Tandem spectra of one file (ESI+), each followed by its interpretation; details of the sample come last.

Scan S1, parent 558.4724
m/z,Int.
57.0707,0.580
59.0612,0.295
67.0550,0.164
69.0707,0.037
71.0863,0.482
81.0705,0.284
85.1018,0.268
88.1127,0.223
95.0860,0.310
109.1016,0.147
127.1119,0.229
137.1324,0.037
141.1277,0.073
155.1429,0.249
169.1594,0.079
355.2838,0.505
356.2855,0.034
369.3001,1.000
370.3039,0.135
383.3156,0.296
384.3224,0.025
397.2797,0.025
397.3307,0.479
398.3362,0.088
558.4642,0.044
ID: Composition C32H64NO6+; not identified further. Class: Glycerolipids. (p = 1.00). Observed at 8.0 min.
Assigned peaks: 397.3307 = C24H45O4+; 383.3156 = C23H43O4+; 369.3001 = C22H41O4+; 355.2838 = C21H39O4+; 169.1594 = C11H21O+; 155.1429 = C10H19O+; 141.1277 = C9H17O+; 127.1119 = C8H15O+; 109.1016 = C8H13+; 95.0860 = C7H11+; 85.1018 = C6H13+; 81.0705 = C6H9+; 71.0863 = C5H11+; 67.0550 = C5H7+; 57.0707 = C4H9+

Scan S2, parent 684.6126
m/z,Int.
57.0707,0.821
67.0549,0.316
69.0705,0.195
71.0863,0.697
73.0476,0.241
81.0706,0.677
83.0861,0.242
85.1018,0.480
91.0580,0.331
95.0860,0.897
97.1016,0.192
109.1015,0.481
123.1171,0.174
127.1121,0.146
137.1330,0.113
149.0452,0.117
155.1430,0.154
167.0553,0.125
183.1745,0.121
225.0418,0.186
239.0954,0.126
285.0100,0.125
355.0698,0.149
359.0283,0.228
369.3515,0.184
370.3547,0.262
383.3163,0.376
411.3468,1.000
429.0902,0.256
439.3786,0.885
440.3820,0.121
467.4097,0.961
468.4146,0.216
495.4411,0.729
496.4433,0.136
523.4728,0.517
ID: Lipid: TG 38:0 (C41H78O6, [M+NH4]+). Only the total of carbons and double bonds is known. Observed at 11.8 min.
Assigned peaks: 523.4728 = C33H63O4+; 495.4411 = C31H59O4+; 467.4097 = C29H55O4+; 439.3786 = C27H51O4+; 411.3468 = C25H47O4+; 383.3163 = C23H43O4+; 369.3515 = C27H45+; 183.1745 = C12H23O+; 167.0553 = C5H11O6+; 155.1430 = C10H19O+; 149.0452 = C5H9O5+; 137.1330 = C10H17+; 127.1121 = C8H15O+; 123.1171 = C9H15+; 109.1015 = C8H13+; 97.1016 = C7H13+; 95.0860 = C7H11+; 85.1018 = C6H13+; 83.0861 = C6H11+; 81.0706 = C6H9+; 71.0863 = C5H11+; 69.0705 = C5H9+; 67.0549 = C5H7+; 57.0707 = C4H9+

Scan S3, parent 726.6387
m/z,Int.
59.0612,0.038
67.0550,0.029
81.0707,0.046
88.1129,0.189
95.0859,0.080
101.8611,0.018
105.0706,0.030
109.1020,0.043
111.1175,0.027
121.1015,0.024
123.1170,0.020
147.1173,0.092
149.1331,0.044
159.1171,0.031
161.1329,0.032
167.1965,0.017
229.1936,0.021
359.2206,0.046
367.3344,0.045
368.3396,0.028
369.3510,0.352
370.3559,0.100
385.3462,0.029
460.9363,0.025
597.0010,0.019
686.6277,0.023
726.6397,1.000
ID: Composition C47H84NO4+; not identified further. Class: Steroids and steroid derivatives. (p = 0.91). Observed at 11.4 min.
Assigned peaks: 726.6397 = C47H84NO4+ (precursor); 385.3462 = C27H45O+; 369.3510 = C27H45+; 367.3344 = C27H43+; 359.2206 = C22H31O4+; 161.1329 = C12H17+; 159.1171 = C12H15+; 149.1331 = C11H17+; 147.1173 = C11H15+; 123.1170 = C9H15+; 121.1015 = C9H13+; 111.1175 = C8H15+; 109.1020 = C8H13+; 105.0706 = C8H9+; 95.0859 = C7H11+; 81.0707 = C6H9+; 67.0550 = C5H7+

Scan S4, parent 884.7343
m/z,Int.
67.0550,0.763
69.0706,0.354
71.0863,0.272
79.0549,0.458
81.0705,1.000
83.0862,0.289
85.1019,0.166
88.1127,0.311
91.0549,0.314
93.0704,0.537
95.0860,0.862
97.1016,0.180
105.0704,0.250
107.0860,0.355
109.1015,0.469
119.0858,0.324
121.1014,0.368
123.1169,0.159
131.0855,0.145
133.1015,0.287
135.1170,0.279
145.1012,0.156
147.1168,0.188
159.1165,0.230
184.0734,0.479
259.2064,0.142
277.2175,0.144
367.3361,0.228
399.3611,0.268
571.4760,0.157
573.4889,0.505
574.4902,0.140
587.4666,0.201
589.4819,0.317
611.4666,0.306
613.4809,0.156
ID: Level 4: C55H98NO7+. Observed at 11.6 min.
Assigned peaks: 613.4809 = C39H65O5+; 611.4666 = C39H63O5+; 589.4819 = C37H65O5+; 587.4666 = C37H63O5+; 573.4889 = C37H65O4+; 571.4760 = C37H63O4+; 399.3611 = C28H47O+; 367.3361 = C27H43+; 277.2175 = C18H29O2+; 259.2064 = C18H27O+; 184.0734 = C9H12O4+•; 159.1165 = C12H15+; 147.1168 = C11H15+; 145.1012 = C11H13+; 135.1170 = C10H15+; 133.1015 = C10H13+; 131.0855 = C10H11+; 123.1169 = C9H15+; 121.1014 = C9H13+; 119.0858 = C9H11+; 109.1015 = C8H13+; 107.0860 = C8H11+; 105.0704 = C8H9+; 97.1016 = C7H13+; 95.0860 = C7H11+; 93.0704 = C7H9+; 91.0549 = C7H7+; 88.1127 = C5H14N+; 85.1019 = C6H13+; 83.0862 = C6H11+; 81.0705 = C6H9+; 79.0549 = C6H7+; 71.0863 = C5H11+; 69.0706 = C5H9+; 67.0550 = C5H7+

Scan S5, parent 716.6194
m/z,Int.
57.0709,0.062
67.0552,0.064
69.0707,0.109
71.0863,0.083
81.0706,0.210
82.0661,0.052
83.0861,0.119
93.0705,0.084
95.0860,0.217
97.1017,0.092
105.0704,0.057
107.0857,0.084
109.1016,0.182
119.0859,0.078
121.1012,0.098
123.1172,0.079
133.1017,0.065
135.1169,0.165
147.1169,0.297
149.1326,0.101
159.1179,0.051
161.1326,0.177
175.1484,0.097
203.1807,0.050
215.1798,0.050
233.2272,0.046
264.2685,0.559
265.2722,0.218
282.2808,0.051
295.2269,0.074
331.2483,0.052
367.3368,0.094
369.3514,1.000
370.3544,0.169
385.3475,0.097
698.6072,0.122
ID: Ion formula probably C45H82NO5+. This ion alone may not settle the call. (p = 0.83). Observed at 10.7 min.
Assigned peaks: 698.6072 = C45H80NO4+ loss of H2O; 385.3475 = C27H45O+; 369.3514 = C27H45+; 367.3368 = C27H43+; 331.2483 = C18H35O5+; 295.2269 = C18H31O3+; 282.2808 = C18H36NO+; 264.2685 = C18H34N+; 233.2272 = C17H29+; 215.1798 = C16H23+; 203.1807 = C15H23+; 175.1484 = C13H19+; 161.1326 = C12H17+; 159.1179 = C12H15+; 149.1326 = C11H17+; 147.1169 = C11H15+; 135.1169 = C10H15+; 133.1017 = C10H13+; 123.1172 = C9H15+; 121.1012 = C9H13+; 119.0859 = C9H11+; 109.1016 = C8H13+; 107.0857 = C8H11+; 105.0704 = C8H9+; 97.1017 = C7H13+; 95.0860 = C7H11+; 93.0705 = C7H9+; 83.0861 = C6H11+; 82.0661 = C5H8N+; 81.0706 = C6H9+; 71.0863 = C5H11+; 69.0707 = C5H9+; 67.0552 = C5H7+; 57.0709 = C4H9+

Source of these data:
Organism: Homo sapiens
Preparation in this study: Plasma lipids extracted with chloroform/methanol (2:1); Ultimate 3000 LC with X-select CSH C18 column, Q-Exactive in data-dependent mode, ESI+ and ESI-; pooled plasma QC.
Material: plasma
Extract: chloroform/methanol (2:1)
Study: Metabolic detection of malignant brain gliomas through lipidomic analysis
